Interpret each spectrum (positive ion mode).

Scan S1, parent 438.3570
mz: 367.2988 | y: 100 | id: C26H39O+ loss of H9NO3
mz: 385.2721 | y: 88
mz: 385.3107 | y: 62 | id: C26H41O2+ loss of 2 H2O + NH3
mz: 349.2884 | y: 40 | id: C26H37+ loss of H11NO4
mz: 113.0959 | y: 32 | id: C7H13O+
mz: 57.0337 | y: 23 | id: C3H5O+
mz: 159.1166 | y: 20 | id: C12H15+
mz: 145.1006 | y: 20 | id: C11H13+
mz: 133.1014 | y: 17 | id: C10H13+
mz: 187.1485 | y: 17 | id: C14H19+
mz: 105.0698 | y: 16 | id: C8H9+
mz: 81.0697 | y: 16 | id: C6H9+
mz: 107.0855 | y: 16 | id: C8H11+
mz: 157.1013 | y: 15 | id: C12H13+
mz: 95.0855 | y: 15 | id: C7H11+
mz: 185.1317 | y: 15 | id: C14H17+
mz: 93.0698 | y: 15 | id: C7H9+
mz: 147.1166 | y: 14 | id: C11H15+
Interpretation: Likely formula C26H44O4 ([M+NH4]+, ion C26H48NO4+). Likely class: Steroids and steroid derivatives. Confidence 0.92. RT 6.9 min.
Ranked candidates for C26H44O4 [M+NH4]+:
  CCC(=O)CCC(C)C1CCC2C3C(O)CC4CC(O)CCC4(C)C3CC(O)C12C, p=0.45
  CC(C=O)CC(C)C1CCC2C3C(O)C(C)C4CC(O)CCC4(C)C3CC(O)C12C, p=0.04
  CC(=O)CCC(C)C1CCC2C3C(O)CC4(C)CC(O)CCC4(C)C3CC(O)C12C, p=0.04
  none of these, p=0.47

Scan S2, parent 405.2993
mz: 369.2776 | y: 100 | id: C25H37O2+ loss of 2 H2O
mz: 93.0697 | y: 21 | id: C7H9+
mz: 213.1636 | y: 21 | id: C16H21+
mz: 95.0854 | y: 18 | id: C7H11+
mz: 105.0696 | y: 16 | id: C8H9+
mz: 145.1009 | y: 16 | id: C11H13+
mz: 119.0853 | y: 16 | id: C9H11+
mz: 133.1008 | y: 15 | id: C10H13+
mz: 159.1167 | y: 14 | id: C12H15+
mz: 107.0852 | y: 14 | id: C8H11+
mz: 387.2878 | y: 13 | id: C25H39O3+ loss of H2O
mz: 81.0697 | y: 13 | id: C6H9+
mz: 337.2515 | y: 11 | id: C24H33O+ loss of CH8O3
mz: 147.1163 | y: 11 | id: C11H15+
mz: 157.1011 | y: 10 | id: C12H13+
mz: 161.1324 | y: 10 | id: C12H17+
mz: 319.2413 | y: 10 | id: C24H31+ loss of CH10O4
mz: 55.0544 | y: 10 | id: C4H7+
Interpretation: Ion formula C25H41O4+; adduct and structure open. Likely class: Steroids and steroid derivatives. Confidence 1.00. RT 6.9 min.

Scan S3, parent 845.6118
mz: 369.2778 | y: 100 | id: C25H37O2+
mz: 387.2884 | y: 76 | id: C25H39O3+
mz: 159.1165 | y: 16 | id: C12H15+
mz: 213.1635 | y: 16 | id: C16H21+
mz: 145.1007 | y: 15 | id: C11H13+
mz: 95.0854 | y: 15 | id: C7H11+
mz: 185.1318 | y: 12 | id: C14H17+
mz: 133.1008 | y: 11 | id: C10H13+
mz: 81.0696 | y: 10 | id: C6H9+
mz: 131.0856 | y: 9 | id: C10H11+
mz: 199.1477 | y: 9 | id: C15H19+
mz: 105.0698 | y: 9 | id: C8H9+
mz: 55.0544 | y: 9 | id: C4H7+
mz: 107.0853 | y: 9 | id: C8H11+
mz: 135.1169 | y: 8 | id: C10H15+
mz: 157.1008 | y: 7 | id: C12H13+
mz: 319.2422 | y: 7 | id: C24H31+
mz: 171.1160 | y: 7 | id: C13H15+
Interpretation: Ion formula C50H85O10+; adduct and structure open. Confidence 0.97. RT 7.0 min.
Ranked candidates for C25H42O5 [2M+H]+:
  Cholic Acid, Methyl Ester, COC(=O)CCC(C)C1CCC2C3C(O)CC4CC(O)CCC4(C)C3CC(O)C12C, p=0.30
  COC(=O)CCC(C)C1(O)CCC2C3C(O)CC4CC(O)CCC4(C)C3CCC21C, p=0.03
  none of these, p=0.67

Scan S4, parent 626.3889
mz: 397.3089 | y: 100 | id: C27H41O2+
mz: 415.3195 | y: 47 | id: C27H43O3+
mz: 95.0853 | y: 14 | id: C7H11+
mz: 81.0698 | y: 12 | id: C6H9+
mz: 213.1635 | y: 11 | id: C16H21+
mz: 159.1164 | y: 9 | id: C12H15+
mz: 107.0854 | y: 9 | id: C8H11+
mz: 109.1011 | y: 9 | id: C8H13+
mz: 145.1009 | y: 8 | id: C11H13+
mz: 119.0854 | y: 8 | id: C9H11+
mz: 121.1010 | y: 8 | id: C9H13+
mz: 147.1164 | y: 8 | id: C11H15+
mz: 133.1012 | y: 8 | id: C10H13+
mz: 105.0696 | y: 7 | id: C8H9+
mz: 199.1481 | y: 7 | id: C15H19+
mz: 201.1633 | y: 6 | id: C15H21+
mz: 379.2982 | y: 6
mz: 161.1325 | y: 6 | id: C12H17+
Interpretation: Likely formula C33H52O10 ([M+NH4]+, ion C33H56NO10+). Likely class: Steroids and steroid derivatives. Confidence 0.93. RT 7.0 min.

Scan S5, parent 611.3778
mz: 399.3248 | y: 100 | id: C27H43O2+
mz: 95.0854 | y: 26 | id: C7H11+
mz: 81.0698 | y: 22 | id: C6H9+
mz: 107.0855 | y: 18 | id: C8H11+
mz: 161.1326 | y: 16 | id: C12H17+
mz: 135.1169 | y: 16 | id: C10H15+
mz: 109.1009 | y: 15 | id: C8H13+
mz: 147.1168 | y: 14 | id: C11H15+
mz: 189.1636 | y: 12 | id: C14H21+
mz: 215.1789 | y: 12 | id: C16H23+
mz: 149.1322 | y: 11 | id: C11H17+
mz: 105.0697 | y: 11 | id: C8H9+
mz: 93.0698 | y: 10 | id: C7H9+
mz: 121.1010 | y: 10 | id: C9H13+
mz: 133.1009 | y: 9 | id: C10H13+
mz: 119.0855 | y: 9 | id: C9H11+
mz: 67.0542 | y: 8 | id: C5H7+
mz: 97.1011 | y: 7 | id: C7H13+
Interpretation: Ion formula C33H55O10+; adduct and structure open. Confidence 0.98. RT 7.0 min.

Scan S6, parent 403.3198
mz: 367.2985 | y: 100 | id: C26H39O+ loss of 2 H2O
mz: 349.2881 | y: 54 | id: C26H37+ loss of 3 H2O
mz: 113.0959 | y: 31 | id: C7H13O+
mz: 385.3084 | y: 27 | id: C26H41O2+ loss of H2O
mz: 107.0855 | y: 20 | id: C8H11+
mz: 145.1010 | y: 19 | id: C11H13+
mz: 147.1165 | y: 18 | id: C11H15+
mz: 105.0701 | y: 18 | id: C8H9+
mz: 159.1165 | y: 18 | id: C12H15+
mz: 213.1637 | y: 17 | id: C16H21+
mz: 95.0852 | y: 16 | id: C7H11+
mz: 187.1480 | y: 16 | id: C14H19+
mz: 239.1788 | y: 15
mz: 57.0336 | y: 15 | id: C3H5O+
mz: 133.1010 | y: 14 | id: C10H13+
mz: 295.2422 | y: 14
mz: 109.1010 | y: 13 | id: C8H13+
mz: 119.0855 | y: 13 | id: C9H11+
Interpretation: Ion formula C26H43O3+; adduct and structure open. Likely class: Steroids and steroid derivatives. Confidence 1.00. RT 7.1 min.

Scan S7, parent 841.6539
mz: 367.2989 | y: 100 | id: C26H39O+
mz: 385.3090 | y: 99 | id: C26H41O2+
mz: 349.2874 | y: 43 | id: C26H37+
mz: 113.0958 | y: 29 | id: C7H13O+
mz: 57.0336 | y: 20 | id: C3H5O+
mz: 159.1165 | y: 19 | id: C12H15+
mz: 107.0855 | y: 19 | id: C8H11+
mz: 133.1009 | y: 17 | id: C10H13+
mz: 213.1637 | y: 16 | id: C16H21+
mz: 119.0854 | y: 15 | id: C9H11+
mz: 145.1012 | y: 15 | id: C11H13+
mz: 239.1781 | y: 15 | id: C18H23+
mz: 95.0854 | y: 15 | id: C7H11+
mz: 185.1319 | y: 14 | id: C14H17+
mz: 199.1475 | y: 14 | id: C15H19+
mz: 187.1484 | y: 14 | id: C14H19+
mz: 295.2422 | y: 13 | id: C22H31+
mz: 93.0701 | y: 13 | id: C7H9+
Interpretation: Ion formula C52H89O8+; adduct and structure open. Confidence 0.94. RT 7.1 min.
Ranked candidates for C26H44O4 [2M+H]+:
  CCC(=O)CCC(C)C1CCC2C3C(O)CC4CC(O)CCC4(C)C3CC(O)C12C, p=0.30
  CC(=O)CCC(C)C1CCC2C3C(O)CC4(C)CC(O)CCC4(C)C3CC(O)C12C, p=0.05
  CCC(=O)CCC(C)C1CCC2C3CC(O)C4CC(O)CCC4(C)C3CC(O)C12C, p=0.03
  none of these, p=0.62

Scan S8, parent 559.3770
mz: 506.3291 | y: 100 | id: C29H48NO4S+ loss of 2 H2O + NH3
mz: 126.0219 | y: 20 | id: C2H8NO3S+
mz: 95.0856 | y: 18 | id: C7H11+
mz: 81.0699 | y: 16 | id: C6H9+
mz: 107.0853 | y: 13 | id: C8H11+
mz: 119.0854 | y: 11 | id: C9H11+
mz: 109.1012 | y: 10 | id: C8H13+
mz: 201.1633 | y: 10 | id: C15H21+
mz: 147.1165 | y: 9 | id: C11H15+
mz: 159.1165 | y: 9 | id: C12H15+
mz: 105.0697 | y: 8 | id: C8H9+
mz: 133.1009 | y: 8 | id: C10H13+
mz: 93.0698 | y: 8 | id: C7H9+
mz: 161.1323 | y: 8 | id: C12H17+
mz: 381.3128 | y: 7
mz: 145.1012 | y: 7 | id: C11H13+
mz: 215.1791 | y: 7 | id: C16H23+
mz: 67.0542 | y: 7 | id: C5H7+
Interpretation: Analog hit: Taurochenodeoxycholic acid | CC(CCC(=O)NCCS(=O)(=O)O)C1CCC2C3C(O)CC4CC(O)CCC4(C)C3CCC12C | [M+NH4]+ | delta +42.0470 | +C3H6. That gives C29H51NO6S ([M+NH4]+). The link is tentative. RT 7.5 min.

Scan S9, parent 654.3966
mz: 184.0730 | y: 100 | id: C5H15NO4P+
mz: 86.0963 | y: 31 | id: C5H12N+
mz: 124.9996 | y: 21 | id: C2H6O4P+
mz: 618.3748 | y: 10 | id: C31H57NO9P+ loss of 2 H2O
mz: 60.0809 | y: 6 | id: C3H10N+
mz: 104.1067 | y: 4
mz: 98.9839 | y: 3
mz: 71.0729 | y: 2
mz: 496.3371 | y: 2
mz: 472.2291 | y: 1
mz: 309.3676 | y: 1
mz: 334.1929 | y: 1
mz: 530.8799 | y: 1
mz: 391.8335 | y: 1
mz: 452.2391 | y: 1
mz: 109.9121 | y: 1
mz: 66.9143 | y: 1
Interpretation: Ion formula C31H61NO11P+; adduct and structure open. Another ion of the same compound would help confirm this. Confidence 0.95. RT 7.5 min.

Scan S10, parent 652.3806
mz: 184.0730 | y: 100 | id: C5H15NO4P+
mz: 86.0963 | y: 46 | id: C5H12N+
mz: 124.9997 | y: 24 | id: C2H6O4P+
mz: 652.3837 | y: 14 | id: precursor
mz: 60.0808 | y: 7 | id: C3H10N+
mz: 98.9839 | y: 6 | id: H4O4P+
mz: 104.1067 | y: 5 | id: C5H14NO+
mz: 71.0728 | y: 3
mz: 81.0331 | y: 2
mz: 218.9830 | y: 2
mz: 60.0702 | y: 2
mz: 74.0363 | y: 2
Interpretation: Best ion formula, uncertain: C31H59NO11P+. RT 7.7 min.

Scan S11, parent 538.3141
mz: 397.2938 | y: 100 | id: C23H41O5+
mz: 85.0283 | y: 58 | id: C4H5O2+
mz: 57.0700 | y: 24 | id: C4H9+
mz: 71.0854 | y: 15 | id: C5H11+
mz: 95.0853 | y: 12 | id: C7H11+
mz: 57.0336 | y: 9 | id: C3H5O+
mz: 328.1469 | y: 7
mz: 81.0699 | y: 7 | id: C6H9+
mz: 85.1011 | y: 7 | id: C6H13+
mz: 69.0697 | y: 7 | id: C5H9+
mz: 481.4449 | y: 5
mz: 125.9891 | y: 5
mz: 84.9182 | y: 5
mz: 83.0854 | y: 4
Interpretation: Ion formula C25H49NO9P+; adduct and structure open. Confidence 0.97. RT 7.8 min.

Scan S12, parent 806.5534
mz: 184.0732 | y: 100 | id: C5H15NO4P+
mz: 86.0963 | y: 30 | id: C5H12N+
mz: 124.9997 | y: 20 | id: C2H6O4P+
mz: 60.0809 | y: 6 | id: C3H10N+
mz: 98.9839 | y: 4 | id: H4O4P+
mz: 806.5464 | y: 3 | id: precursor
mz: 71.0730 | y: 3
mz: 104.1068 | y: 3
mz: 688.4605 | y: 2
mz: 788.5455 | y: 2
mz: 632.9528 | y: 1
mz: 516.8955 | y: 1
mz: 97.9157 | y: 1
mz: 164.0914 | y: 1
Interpretation: Ion formula C42H81NO11P+; adduct and structure open. Likely class: Glycerophospholipids. Confidence 0.96. RT 8.0 min.

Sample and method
Organism: Mus musculus
Instrument: Q Exactive
Sample metadata: genotype: Baat knockout; extract: 70% methanol; material: gallbladder
Project: BAAT knockout mouse metabolome
